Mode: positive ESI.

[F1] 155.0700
81.069:100.0 (C6H9+ (loss of C2H2O3)),
85.064:53.8 (C5H9O+ (loss of C3H2O2)),
79.053:49.3 (C6H7+ (loss of C2H4O3)),
43.017:44.0 (C2H3O+ (loss of C6H8O2)),
67.053:19.5 (C5H7+ (loss of C3H4O3)),
71.049:19.2 (C4H7O+ (loss of C4H4O2)),
41.037:18.7 (C3H5+ (loss of C5H6O3)),
53.038:17.7 (C4H5+ (loss of C4H6O3)),
109.063:16.7 (C7H9O+ (loss of CH2O2)),
55.054:14.0 (C4H7+ (loss of C4H4O3)),
72.936:12.3,
43.053:9.4 (C3H7+ (loss of C5H4O3)),
113.058:7.2 (C6H9O2+ (loss of C2H2O)),
65.038:7.2 (C5H5+ (loss of C3H6O3)),
95.049:7.0 (C6H7O+ (loss of C2H4O2)),
69.033:6.5 (C4H5O+ (loss of C4H6O2)),
45.033:6.5 (C2H5O+ (loss of C6H6O2)),
73.074:5.0,
83.047:4.7 (C5H7O+ (loss of C3H4O2)),
77.037:4.6 (C6H5+ (loss of C2H6O3)),
92.991:4.5,
138.021:3.9,
57.033:3.5,
95.007:2.7,
118.919:2.4
Best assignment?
The ion is C8H11O3+. (p = 1.00). Elutes at 1.3 min.

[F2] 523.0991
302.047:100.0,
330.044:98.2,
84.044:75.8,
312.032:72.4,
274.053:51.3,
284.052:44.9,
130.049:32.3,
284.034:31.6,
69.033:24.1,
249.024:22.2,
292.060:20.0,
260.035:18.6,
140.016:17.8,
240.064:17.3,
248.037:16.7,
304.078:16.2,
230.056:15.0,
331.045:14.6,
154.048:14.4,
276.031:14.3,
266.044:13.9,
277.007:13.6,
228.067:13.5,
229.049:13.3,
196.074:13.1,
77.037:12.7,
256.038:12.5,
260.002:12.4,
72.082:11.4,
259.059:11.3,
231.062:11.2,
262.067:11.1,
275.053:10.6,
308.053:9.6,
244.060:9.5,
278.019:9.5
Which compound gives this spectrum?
Unknown. Elutes at 1.2 min.

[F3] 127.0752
81.069:100.0 (C6H9+ (loss of CH2O2)),
85.064:72.9 (C5H9O+ (loss of C2H2O)),
127.074:38.7 (C7H11O2+ (precursor)),
109.065:35.4 (C7H9O+ (loss of H2O)),
56.964:27.9,
79.053:27.2 (C6H7+ (loss of CH4O2)),
124.989:20.2,
43.017:18.6 (C2H3O+ (loss of C5H8O)),
96.959:14.0,
67.053:13.2 (C5H7+ (loss of C2H4O2)),
71.049:9.5 (C4H7O+ (loss of C3H4O)),
97.990:9.2,
83.014:8.6 (C4H3O2+ (loss of C3H8)),
98.960:7.9,
55.933:7.8,
99.077:7.6,
110.069:6.7,
57.032:6.0 (C3H5O+ (loss of C4H6O)),
45.033:5.5 (C2H5O+ (loss of C5H6O)),
121.031:5.0,
54.041:3.7,
84.961:3.3,
55.054:3.1,
109.027:2.7,
100.954:2.5
Annotation?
Likely formula C7H10O2 ([M+H]+, ion C7H11O2+). (p = 0.91). Elutes at 1.3 min.

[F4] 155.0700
81.069:100.0 (C6H9+ (loss of C2H2O3)),
85.064:85.5 (C5H9O+ (loss of C3H2O2)),
109.064:56.4 (C7H9O+ (loss of CH2O2)),
127.075:50.4 (C7H11O2+ (loss of CO)),
92.965:22.3,
113.964:20.4,
83.085:17.4 (C6H11+ (loss of C2O3)),
111.967:13.7,
84.954:12.0,
43.017:11.6 (C2H3O+ (loss of C6H8O2)),
109.099:11.5,
67.054:9.3 (C5H7+ (loss of C3H4O3)),
72.936:8.5,
71.047:7.2,
115.048:5.1,
55.054:3.7,
95.009:2.7,
139.051:2.7,
155.070:2.5 (C8H11O3+ (precursor))
Identity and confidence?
The ion is C8H11O3+. (p = 1.00). Elutes at 1.3 min.

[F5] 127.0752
43.017:100.0 (C2H3O+ (loss of C5H8O)),
85.028:44.0 (C4H5O2+ (loss of C3H6)),
41.037:11.4 (C3H5+ (loss of C4H6O2)),
67.053:8.3 (C5H7+ (loss of C2H4O2)),
79.053:5.5 (C6H7+ (loss of CH4O2)),
81.069:5.3 (C6H9+ (loss of CH2O2)),
45.033:4.1 (C2H5O+ (loss of C5H6O)),
67.935:3.7,
59.013:3.3,
55.934:2.9,
127.073:2.4 (C7H11O2+ (precursor)),
69.033:2.3,
42.032:2.3,
85.063:2.2
Which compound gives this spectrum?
The ion is C7H11O2+. (p = 1.00). Elutes at 1.3 min.

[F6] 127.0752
127.075:100.0 (C7H11O2+ (precursor)),
85.028:71.0 (C4H5O2+ (loss of C3H6)),
109.063:29.1 (C7H9O+ (loss of H2O)),
85.063:25.0 (C5H9O+ (loss of C2H2O)),
69.031:23.4 (C4H5O+ (loss of C3H6O)),
55.935:21.7,
96.960:20.6,
43.017:15.1 (C2H3O+ (loss of C5H8O)),
97.989:12.5,
67.934:10.6,
81.071:7.4 (C6H9+ (loss of CH2O2)),
56.964:5.4,
98.959:3.1,
67.054:1.8
Identity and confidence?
Likely formula C7H10O2 ([M+H]+, ion C7H11O2+). (p = 0.90). Elutes at 1.4 min.
Structure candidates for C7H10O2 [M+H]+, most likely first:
- 15% 4-hydroxyhepta-3,5-dien-2-one, CC=CC(O)=CC(C)=O
- 10% 2,6-dimethyl-2,3-dihydropyran-4-one, CC1=CC(=O)CC(C)O1
- 5% 1-cyclopropylbutane-1,3-dione, CC(=O)CC(=O)C1CC1
- 5% 2,5-dimethyl-2,3-dihydropyran-4-one, CC1=COC(C)CC1=O
- 65% other

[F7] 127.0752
43.017:100.0 (C2H3O+ (loss of C5H8O)),
55.933:53.6,
41.037:31.0 (C3H5+ (loss of C4H6O2)),
79.052:17.3 (C6H7+ (loss of CH4O2)),
40.968:17.0,
57.934:16.4,
44.998:3.5
What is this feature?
The ion is C7H11O2+. (p = 0.97). Elutes at 1.4 min.

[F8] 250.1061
107.048:100.0 (C7H7O+ (loss of C6H9NO3)),
250.106:89.1 (C13H16NO4+ (precursor)),
232.096:85.2 (C13H14NO3+ (loss of H2O)),
99.044:50.5 (C5H7O2+ (loss of C8H9NO2)),
95.049:42.6 (C6H7O+ (loss of C7H9NO3)),
176.106:33.5 (C11H14NO+ (loss of C2H2O3)),
175.073:32.1,
116.069:19.0 (C5H10NO2+ (loss of C8H6O2)),
180.101:17.1 (C10H14NO2+ (loss of C3H2O2)),
188.109:16.4 (C12H14NO+ (loss of CH2O3)),
222.113:15.8 (C12H16NO3+ (loss of CO)),
147.080:15.7 (C10H11O+ (loss of C3H5NO3)),
144.066:13.5 (C6H10NO3+ (loss of C7H6O)),
204.101:11.1 (C12H14NO2+ (loss of CH2O2)),
230.084:8.0,
145.063:7.8 (C10H9O+ (loss of C3H7NO3)),
173.083:7.3,
162.090:7.2 (C10H12NO+ (loss of C3H4O3)),
161.080:7.0 (C7H13O4+ (loss of C6H3N)),
178.032:7.0,
126.053:6.9 (C6H8NO2+ (loss of C7H8O2)),
209.023:6.0,
133.062:6.0,
190.086:5.8 (C11H12NO2+ (loss of C2H4O2)),
165.003:5.1,
178.130:5.0,
148.076:4.5 (C9H10NO+ (loss of C4H6O3)),
130.050:4.5 (C5H8NO3+ (loss of C8H8O)),
208.918:4.4,
209.108:3.7,
102.061:2.5,
220.849:2.0
What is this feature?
Likely formula C13H15NO4 ([M+H]+, ion C13H16NO4+). (p = 0.74). Elutes at 1.2 min.

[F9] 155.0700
85.064:100.0 (C5H9O+ (loss of C3H2O2)),
109.064:99.4 (C7H9O+ (loss of CH2O2)),
81.069:98.1 (C6H9+ (loss of C2H2O3)),
127.075:28.0 (C7H11O2+ (loss of CO)),
71.049:14.3 (C4H7O+ (loss of C4H4O2)),
79.053:13.0 (C6H7+ (loss of C2H4O3)),
43.017:12.9 (C2H3O+ (loss of C6H8O2)),
113.964:9.0,
57.033:6.9 (C3H5O+ (loss of C5H6O2)),
137.059:5.8 (C8H9O2+ (loss of H2O)),
155.071:5.6 (C8H11O3+ (precursor)),
95.049:5.5 (C6H7O+ (loss of C2H4O2)),
72.936:5.2,
113.940:3.8,
102.946:3.0,
53.039:3.0,
67.054:2.6,
82.071:2.3,
99.080:2.2
Identity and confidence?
The ion is C8H11O3+. (p = 1.00). Elutes at 1.3 min.

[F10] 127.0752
85.028:100.0 (C4H5O2+ (loss of C3H6)),
127.074:72.3 (C7H11O2+ (precursor)),
43.017:42.0 (C2H3O+ (loss of C5H8O)),
81.069:19.9 (C6H9+ (loss of CH2O2)),
85.065:14.3 (C5H9O+ (loss of C2H2O)),
96.961:9.6,
69.033:7.1 (C4H5O+ (loss of C3H6O)),
55.054:6.5 (C4H7+ (loss of C3H4O2)),
55.934:5.3,
109.066:4.1 (C7H9O+ (loss of H2O)),
41.037:3.7,
56.966:3.4,
124.991:3.3,
97.027:3.0,
84.959:2.3
Which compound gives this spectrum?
The ion is C7H11O2+. (p = 1.00). Elutes at 1.3 min.

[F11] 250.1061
95.049:100.0 (C6H7O+ (loss of C7H9NO3)),
99.043:87.9 (C5H7O2+ (loss of C8H9NO2)),
107.047:86.1 (C7H7O+ (loss of C6H9NO3)),
175.074:77.5 (C11H11O2+ (loss of C2H5NO2)),
250.106:67.0 (C13H16NO4+ (precursor)),
232.098:31.6 (C13H14NO3+ (loss of H2O)),
180.104:28.7,
190.062:17.1,
176.105:16.9 (C11H14NO+ (loss of C2H2O3)),
71.049:16.7 (C4H7O+ (loss of C9H9NO3)),
126.053:14.6 (C6H8NO2+ (loss of C7H8O2)),
222.113:14.3 (C12H16NO3+ (loss of CO)),
162.091:12.8 (C10H12NO+ (loss of C3H4O3)),
77.038:11.9 (C6H5+ (loss of C7H11NO4)),
133.062:11.9,
176.077:11.8,
218.048:9.5,
199.931:8.0,
165.999:7.2,
153.016:6.1,
144.066:5.7 (C6H10NO3+ (loss of C7H6O)),
197.035:5.1,
146.063:4.6,
211.027:3.6,
149.086:2.1
What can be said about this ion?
The ion is C13H16NO4+. (p = 0.98). Elutes at 1.2 min.

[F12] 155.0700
81.069:100.0 (C6H9+ (loss of C2H2O3)),
79.054:72.5 (C6H7+ (loss of C2H4O3)),
67.054:54.0 (C5H7+ (loss of C3H4O3)),
43.017:50.5 (C2H3O+ (loss of C6H8O2)),
72.935:28.3,
85.064:23.7 (C5H9O+ (loss of C3H2O2)),
113.960:23.5,
71.047:22.7 (C4H7O+ (loss of C4H4O2)),
71.011:16.4 (C3H3O2+ (loss of C5H8O)),
67.935:15.0,
109.061:14.3,
91.052:12.8 (C7H7+ (loss of CH2O2 + H2O)),
112.050:10.5,
73.077:9.9,
155.069:8.7 (C8H11O3+ (precursor)),
83.058:8.5,
55.934:8.2,
43.054:7.0 (C3H7+ (loss of C5H4O3)),
85.037:6.1,
107.047:5.1 (C7H7O+ (loss of CH4O2)),
136.897:3.9,
139.037:3.2
Identity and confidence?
The ion is C8H11O3+. (p = 1.00). Elutes at 1.3 min.

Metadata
Organism: Penicillium atrosanguineum
Acquired on: 6545 Q-TOF LC/MS
Study design: Wild type Penicillium species were grown on different media to find what triggers production of the pigment phoenicin. Runs cover several media for P. atrosanguineum, and CY30 versus CY90 media for four species.
Run details: strain: 34669; medium: YES; extract: methanol 1:1; genotype: wild type; time: 11 days
Project: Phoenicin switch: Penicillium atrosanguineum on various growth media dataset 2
